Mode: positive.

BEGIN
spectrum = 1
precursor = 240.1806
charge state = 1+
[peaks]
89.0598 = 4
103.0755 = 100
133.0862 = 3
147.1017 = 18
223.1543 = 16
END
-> C10H22O5, seen as [M+NH4]+; assigned to Tetraglyme, COCCOCCOCCOCCOC. Confidence 0.97. Retention 3.8 min.
Assigned peaks: 103.0755 C5H11O2+ (*CCOCCOC); 147.1017 C7H15O3+ (*CCOCCOCCOC); 223.1543 C10H23O5+
Candidates for C10H22O5 [M+NH4]+, with the chance of each: Tetraglyme, COCCOCCOCCOCCOC, p=97%; something else, p=3%

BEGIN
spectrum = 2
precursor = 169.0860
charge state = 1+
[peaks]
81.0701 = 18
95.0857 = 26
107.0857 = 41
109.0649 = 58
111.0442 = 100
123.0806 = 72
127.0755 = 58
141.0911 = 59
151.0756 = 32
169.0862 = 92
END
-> C9H13O3+; most likely C9H12O3 as [M+H]+. No structure assigned. Confidence 0.86. Retention 3.7 min.
Assigned peaks: 81.0701 C6H9+; 95.0857 C7H11+; 107.0857 C8H11+; 109.0649 C7H9O+; 111.0442 C6H7O2+; 123.0806 C8H11O+; 127.0755 C7H11O2+; 141.0911 C8H13O2+; 151.0756 C9H11O2+; 169.0862 C9H13O3+ (precursor)
Candidates for C9H12O3 [M+H]+, with the chance of each: 2-methyl-2-(2-oxopropyl)cyclopentane-1,3-dione, CC(=O)CC1(C)C(=O)CCC1=O, p=4%; 2-(3-oxobutyl)cyclopentane-1,3-dione, CC(=O)CCC1C(=O)CCC1=O, p=4%; 2-acetyl-5-methylcyclohexane-1,3-dione, CC(=O)C1C(=O)CC(C)CC1=O, p=3%; something else, p=89%

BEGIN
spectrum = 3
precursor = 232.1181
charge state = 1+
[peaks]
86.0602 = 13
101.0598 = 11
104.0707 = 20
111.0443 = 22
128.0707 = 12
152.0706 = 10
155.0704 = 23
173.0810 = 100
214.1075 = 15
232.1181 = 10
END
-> C10H18NO5+; most likely C10H17NO5 as [M+H]+. No structure assigned. Confidence 0.84. Retention 3.8 min.
Assigned peaks: 86.0602 C4H8NO+; 101.0598 C5H9O2+; 104.0707 C4H10NO2+; 111.0443 C6H7O2+; 128.0707 C6H10NO2+; 152.0706 C8H10NO2+; 155.0704 C8H11O3+; 173.0810 C8H13O4+; 214.1075 C10H16NO4+; 232.1181 C10H18NO5+ (precursor)

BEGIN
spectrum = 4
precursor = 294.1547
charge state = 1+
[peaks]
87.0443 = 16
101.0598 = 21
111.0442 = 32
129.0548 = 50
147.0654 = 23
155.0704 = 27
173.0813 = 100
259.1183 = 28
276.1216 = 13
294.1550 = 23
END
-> C12H24NO7+; most likely C12H20O7 as [M+NH4]+. No structure assigned. Confidence 0.98. Retention 3.8 min.
Assigned peaks: 87.0443 C4H7O2+; 101.0598 C5H9O2+; 111.0442 C6H7O2+; 129.0548 C6H9O3+; 147.0654 C6H11O4+; 155.0704 C8H11O3+; 173.0813 C8H13O4+; 259.1183 C12H19O6+; 294.1550 C12H24NO7+ (precursor)
Candidates for C12H20O7 [M+NH4]+, with the chance of each: 3R-[3R-(3R-Hydroxybutyryloxy)-butyryloxy)buteric acid, CC(O)CC(=O)OC(C)CC(=O)OC(C)CC(=O)O, p=31%; something else, p=69%

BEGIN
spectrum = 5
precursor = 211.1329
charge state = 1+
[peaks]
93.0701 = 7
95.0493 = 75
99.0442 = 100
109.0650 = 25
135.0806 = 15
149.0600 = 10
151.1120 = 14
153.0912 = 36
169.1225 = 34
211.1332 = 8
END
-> The ion is C12H19O3+. Confidence 1.00. Retention 3.7 min.
Assigned peaks: 93.0701 C7H9+; 95.0493 C6H7O+; 99.0442 C5H7O2+; 109.0650 C7H9O+; 135.0806 C9H11O+; 149.0600 C9H9O2+; 151.1120 C10H15O+; 153.0912 C9H13O2+; 169.1225 C10H17O2+; 211.1332 C12H19O3+ (precursor)

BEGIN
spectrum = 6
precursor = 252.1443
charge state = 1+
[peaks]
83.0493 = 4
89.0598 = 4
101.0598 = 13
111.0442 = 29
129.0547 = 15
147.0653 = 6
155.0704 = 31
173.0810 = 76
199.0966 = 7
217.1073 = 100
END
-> The ion is C10H22NO6+. Confidence 1.00. Retention 3.7 min.
Assigned peaks: 83.0493 C5H7O+; 89.0598 C4H9O2+; 101.0598 C5H9O2+; 111.0442 C6H7O2+; 129.0547 C6H9O3+; 147.0653 C6H11O4+; 155.0704 C8H11O3+; 173.0810 C8H13O4+; 199.0966 C10H15O4+; 217.1073 C10H17O5+

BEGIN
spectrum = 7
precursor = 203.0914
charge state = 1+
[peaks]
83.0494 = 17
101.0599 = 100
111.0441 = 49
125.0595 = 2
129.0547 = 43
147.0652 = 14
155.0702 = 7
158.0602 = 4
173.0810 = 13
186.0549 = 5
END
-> The ion is C9H15O5+. Confidence 1.00. Retention 3.8 min.
Assigned peaks: 83.0494 C5H7O+; 101.0599 C5H9O2+; 111.0441 C6H7O2+; 129.0547 C6H9O3+; 147.0652 C6H11O4+; 155.0702 C8H11O3+; 173.0810 C8H13O4+

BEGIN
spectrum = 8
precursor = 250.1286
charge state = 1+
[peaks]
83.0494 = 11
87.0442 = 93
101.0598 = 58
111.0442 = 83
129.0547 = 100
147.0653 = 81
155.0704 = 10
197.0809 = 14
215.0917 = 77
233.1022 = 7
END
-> The ion is C10H20NO6+. Confidence 1.00. Retention 3.8 min.
Assigned peaks: 83.0494 C5H7O+; 87.0442 C4H7O2+; 101.0598 C5H9O2+; 111.0442 C6H7O2+; 129.0547 C6H9O3+; 147.0653 C6H11O4+; 155.0704 C8H11O3+; 197.0809 C10H13O4+; 215.0917 C10H15O5+; 233.1022 C10H17O6+

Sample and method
Source given for the study: environmental samples
MS platform: Q Exactive
Material: reef water dissolved organic matter
Setting: coral reef
Project: Moorea2021 Diel PearlJam Recharge
